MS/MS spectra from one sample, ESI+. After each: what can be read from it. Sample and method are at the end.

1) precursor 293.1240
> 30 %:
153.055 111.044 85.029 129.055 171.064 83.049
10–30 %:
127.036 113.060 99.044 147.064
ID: Composition C12H21O8+; not identified further. RT = 5.6 min.
Peaks: m/z 171.064 C8H11O4+ (C4H10O4 lost); m/z 153.055 C8H9O3+ (C4H12O5 lost); m/z 147.064 C6H11O4+ (C6H10O4 lost); m/z 129.055 C6H9O3+ (C6H12O5 lost); m/z 113.060 C6H9O2+ (C6H12O6 lost); m/z 111.044 C6H7O2+ (C6H14O6 lost); m/z 99.044 C5H7O2+ (C7H14O6 lost); m/z 85.029 C4H5O2+; m/z 83.049 C5H7O+

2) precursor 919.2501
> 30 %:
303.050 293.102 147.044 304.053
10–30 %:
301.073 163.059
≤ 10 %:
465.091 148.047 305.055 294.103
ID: Composition C42H47O23+; not identified further. Class: Flavonoids. RT = 5.4 min.
Peaks: m/z 303.050 C15H11O7+; m/z 293.102 C15H17O6+; m/z 163.059 C6H11O5+; m/z 147.044 C9H7O2+

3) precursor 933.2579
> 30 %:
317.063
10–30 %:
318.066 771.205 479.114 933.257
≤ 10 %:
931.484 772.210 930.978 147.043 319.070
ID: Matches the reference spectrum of Petunidin-3-coumaroyl rutinoside-5-glucoside. Formula C43H49O23, ion [M]+, structure COc1cc(-c2[o+]c3cc(O)cc(OC4OC(CO)C(O)C(O)C4O)c3cc2OC2OC(COC3OC(C)C(OC(=O)C=Cc4ccc(O)cc4)C(O)C3O)C(O)C(O)C2O)cc(O)c1O. No standard was run, so an isomer is possible. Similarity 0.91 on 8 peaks. RT = 5.2 min.
Peaks: m/z 933.257 C43H49O23+ precursor; m/z 479.114 C29H19O7+; m/z 317.063 C16H13O7+

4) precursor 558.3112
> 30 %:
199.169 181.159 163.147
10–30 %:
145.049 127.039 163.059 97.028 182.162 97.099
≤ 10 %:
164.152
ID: C24H48NO13+; most likely C24H44O13 as [M+NH4]+. No structure assigned. RT = 5.4 min.
Peaks: m/z 199.169 C12H23O2+; m/z 181.159 C12H21O+; m/z 163.147 C12H19+; m/z 163.059 C6H11O5+; m/z 145.049 C6H9O4+; m/z 127.039 C6H7O3+; m/z 97.028 C5H5O2+

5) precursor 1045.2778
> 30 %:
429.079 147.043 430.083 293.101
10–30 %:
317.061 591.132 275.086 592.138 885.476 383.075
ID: Composition C48H53O26+; not identified further. RT = 5.2 min.
Peaks: m/z 429.079 C21H17O10+; m/z 383.075 C20H15O8+; m/z 293.101 C15H17O6+

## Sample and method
Species: Solanum tuberosum
Instrument: maXis Impact
Preparation in this study: Potato samples processed by six cooking methods, extracted, 5 ul injected on C18 reversed-phase UHPLC, Bruker maXis Impact, positive-mode LC-MS/MS.
Strain: Purple Majesty
Material: potato tuber
Flesh color: Purple
Treatment: Microwaved
Method: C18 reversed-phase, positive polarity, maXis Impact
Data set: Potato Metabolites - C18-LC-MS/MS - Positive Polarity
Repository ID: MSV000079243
